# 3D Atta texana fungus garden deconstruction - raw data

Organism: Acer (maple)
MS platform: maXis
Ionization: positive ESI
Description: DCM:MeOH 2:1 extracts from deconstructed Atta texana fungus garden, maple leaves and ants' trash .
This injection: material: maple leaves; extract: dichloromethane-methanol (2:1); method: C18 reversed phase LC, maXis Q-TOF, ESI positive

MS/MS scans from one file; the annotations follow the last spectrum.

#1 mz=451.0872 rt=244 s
117.0706 (51, C9H9+), 129.0760 (48), 133.1078 (54), 153.0180 (999, C7H5O4+), 154.0220 (171), 155.0218 (54), 157.1028 (90), 161.0912 (52), 163.0342 (69), 163.0688 (48), 171.0247 (105), 173.1350 (49), 179.0409 (53), 187.1160 (59), 203.1422 (83), 206.1803 (48), 213.1647 (70), 229.0416 (61), 293.0497 (56, C10H13O10+), 303.0497 (162, C15H11O7+), 360.1405 (50), 379.0347 (56)
#2 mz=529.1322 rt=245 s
132.1020 (62), 135.1136 (50), 153.0163 (114, C5H6NaO4+), 173.0206 (603, C8H6NaO3+), 190.0252 (104, C10H6O4+•), 227.0531 (59, C8H12NaO6+), 271.0418 (157, C9H12NaO8+), 281.0774 (679, C15H14NaO4+), 282.0818 (104), 309.0717 (75, C16H14NaO5+), 335.0748 (53), 377.0848 (87), 379.1023 (46, C18H19O9+), 443.1299 (368, C21H24NaO9+ (C3H2O3 lost)), 444.1301 (72), 485.1415 (999, C23H26NaO10+ (CO2 lost)), 486.1446 (171), 487.1437 (67), 526.3082 (78), 527.2462 (72), 527.3179 (227), 529.1304 (527, C24H26NaO12+ (precursor))
#3 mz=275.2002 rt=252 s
98.9785 (125), 105.0699 (999, C8H9+), 106.0764 (150), 107.0854 (272, C8H11+), 109.1012 (182, C8H13+), 119.0857 (194, C9H11+), 121.1003 (126, C9H13+), 131.0850 (541, C10H11+), 133.0996 (906), 134.1053 (189), 145.1006 (352, C11H13+), 147.1172 (436, C11H15+), 151.1130 (172), 157.0996 (130), 159.1171 (262, C12H15+), 161.1347 (203), 169.1021 (127), 173.1325 (131, C13H17+), 189.0913 (116, C12H13O2+ (C6H14 lost)), 197.1320 (136, C15H17+ (C3H10O2 lost)), 257.1903 (151, C18H25O+ (H2O lost)), 275.2007 (789, C18H27O2+ (precursor))
#4 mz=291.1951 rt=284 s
105.0695 (184, C8H9+), 107.0498 (160, C7H7O+), 107.0873 (89), 111.0803 (559, C7H11O+), 117.0704 (80, C9H9+), 119.0862 (191, C9H11+), 121.1006 (150, C9H13+), 123.0794 (221, C8H11O+), 129.0684 (117), 131.0855 (309, C10H11+), 133.0995 (100), 143.0859 (105, C11H11+), 147.1151 (94), 149.0975 (77), 151.0745 (999, C9H11O2+), 152.0770 (109), 157.1035 (110), 189.1255 (368), 197.1300 (102), 205.1271 (77), 207.1378 (508, C13H19O2+ (C5H8O lost)), 291.1964 (88, C18H27O3+ (precursor))
#5 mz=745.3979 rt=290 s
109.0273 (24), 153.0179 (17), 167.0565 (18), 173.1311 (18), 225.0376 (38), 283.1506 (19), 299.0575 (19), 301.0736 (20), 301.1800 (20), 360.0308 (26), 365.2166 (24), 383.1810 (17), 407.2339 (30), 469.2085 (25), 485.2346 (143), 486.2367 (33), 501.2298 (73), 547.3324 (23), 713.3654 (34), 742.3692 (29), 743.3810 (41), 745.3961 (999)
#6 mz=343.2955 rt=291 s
95.0821 (64), 105.0346 (65), 105.0692 (91, C8H9+), 121.1013 (120, C9H13+), 123.0829 (78), 131.0842 (154), 133.0656 (103, C9H9O+), 135.1208 (59), 147.1156 (59), 148.0814 (68), 164.0783 (68), 174.1388 (61), 189.1313 (82), 203.1821 (59), 207.1107 (74), 229.1145 (66), 240.2315 (999, C15H30NO+), 241.2341 (222), 253.0800 (62), 275.1964 (66), 289.0732 (68), 307.1830 (70)
#7 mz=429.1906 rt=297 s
166.0621 (305, C9H10O3+•), 181.0852 (999, C10H13O3+), 201.0526 (198), 202.0978 (249, C13H14O2+•), 219.1006 (282, C13H15O3+), 231.1005 (853, C14H15O3+), 232.1032 (246), 261.1126 (274, C15H17O4+), 284.1047 (161, C17H16O4+•), 328.1343 (232), 333.1102 (179, C21H17O4+ (C3H12O3 lost)), 338.1154 (168, C20H18O5+•), 343.1194 (245), 344.1284 (173), 349.1418 (182, C22H21O4+ (C2H8O3 lost)), 353.1404 (259), 358.1396 (375, C20H22O6+•), 365.1376 (826, C22H21O5+ (C2H8O2 lost)), 368.1603 (247, C22H24O5+•), 380.1624 (260, C23H24O5+•), 381.1387 (345), 411.1777 (194, C24H27O6+ (H2O lost))
#8 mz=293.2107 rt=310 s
95.0862 (340, C7H11+), 105.0701 (886, C8H9+), 107.0469 (187), 107.0855 (999, C8H11+), 109.1018 (473, C8H13+), 117.0720 (271), 119.0856 (452, C9H11+), 121.1005 (218, C9H13+), 125.0951 (234, C8H13O+), 129.0698 (161, C10H9+), 131.0850 (481, C10H11+), 133.1008 (776, C10H13+), 135.1152 (255), 137.0939 (213), 145.0995 (458), 147.1147 (301), 149.0968 (386, C10H13O+), 150.1018 (231), 159.1168 (450, C12H15+), 173.1311 (292), 275.2010 (522, C18H27O2+ (H2O lost)), 293.2073 (168, C18H29O3+ (precursor))
#9 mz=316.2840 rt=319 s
95.0862 (349, C7H11+), 107.0859 (113, C8H11+), 108.0861 (85), 109.1015 (275, C8H13+), 111.1152 (120), 116.0684 (108), 119.0854 (150, C9H11+), 133.0993 (115), 137.0956 (127, C9H13O+), 151.0767 (81), 159.1119 (84), 210.2195 (87), 219.2130 (117), 236.2370 (93, C16H30N+ (C2H8O3 lost)), 250.2498 (474), 252.2556 (79), 262.2545 (545), 268.2603 (82), 280.2622 (999, C18H34NO+ (2 H2O lost)), 281.2616 (169), 298.2744 (585, C18H36NO2+ (H2O lost)), 316.2833 (271, C18H38NO3+ (precursor))
#10 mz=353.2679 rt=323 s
95.0850 (496, C7H11+), 105.0692 (185, C8H9+), 107.0863 (434, C8H11+), 109.1010 (365, C8H13+), 117.0693 (163, C9H9+), 119.0853 (213, C9H11+), 121.1003 (492, C9H13+), 123.1163 (150, C9H15+), 131.0855 (241, C10H11+), 133.1031 (112), 135.1170 (410, C10H15+), 145.1013 (219, C11H13+), 147.1170 (212, C11H15+), 149.1313 (298), 159.1167 (282, C12H15+), 161.1295 (222), 173.1318 (224, C13H17+), 187.1493 (234), 243.2106 (285, C18H27+), 261.2213 (999, C18H29O+ (C3H8O3 lost)), 262.2221 (165), 335.2585 (122, C21H35O3+ (H2O lost))
#11 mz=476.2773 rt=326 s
95.0874 (95), 105.0693 (39), 107.0868 (132), 109.0666 (68), 109.1024 (76), 121.1018 (103, C9H13+), 133.0986 (49), 135.1191 (38), 145.1015 (47, C11H13+), 147.0760 (43), 147.1137 (38), 149.1323 (45, C11H17+), 159.1141 (40), 163.1418 (62), 177.0052 (43), 183.1138 (50, C7H20O3P+), 261.2218 (57, C18H29O+), 267.1592 (68, C15H23O4+), 304.2644 (70, C20H34NO+), 335.2579 (999, C21H35O3+), 336.2600 (281), 385.2335 (41, C17H38O7P+ (C6H5N lost))
#12 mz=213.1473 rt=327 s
97.0641 (173, C6H9O+), 105.0704 (148, C8H9+), 107.0854 (269, C8H11+), 109.0648 (245, C7H9O+), 111.0444 (950, C6H7O2+), 112.0494 (92), 113.0605 (86, C6H9O2+), 117.0659 (100), 121.0620 (124), 122.0731 (76), 125.0588 (999, C7H9O2+ (C5H12O lost)), 126.0622 (82), 135.0799 (458, C9H11O+ (C3H10O2 lost)), 135.1171 (386, C10H15+ (C2H6O3 lost)), 136.0837 (72), 137.0594 (184), 139.0775 (102), 145.1015 (210, C11H13+ (CH8O3 lost)), 146.1055 (66), 163.1111 (218, C11H15O+ (CH6O2 lost)), 181.1228 (122, C11H17O2+ (CH4O lost)), 195.1374 (198, C12H19O2+ (H2O lost))

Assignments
1 (451.0872): Composition C20H19O12+; not identified further.
2 (529.1322): Ion C24H26NaO12+, likely [M+Na]+ of C24H26O12; structure open. Confidence 0.98.
3 (275.2002): Composition C18H27O2+; not identified further.
4 (291.1951): Composition C18H27O3+; not identified further. Confidence 0.97.
5 (745.3979): No annotation.
6 (343.2955): Composition C19H39N2O3+; not identified further.
7 (429.1906): Composition C24H29O7+; not identified further.
8 (293.2107): Composition C18H29O3+; not identified further.
9 (316.2840): Composition C18H38NO3+; not identified further.
10 (353.2679): Composition C21H37O4+; not identified further.
11 (476.2773): Fragments are those of a lysophosphatidylethanolamine. Mass fits LPE 18:3, C23H42NO7P, as [M+H]+. Double-bond position and branching are not determined.
12 (213.1473): Ion C12H21O3+, likely [M+H]+ of C12H20O3; structure open. Confidence 0.92.
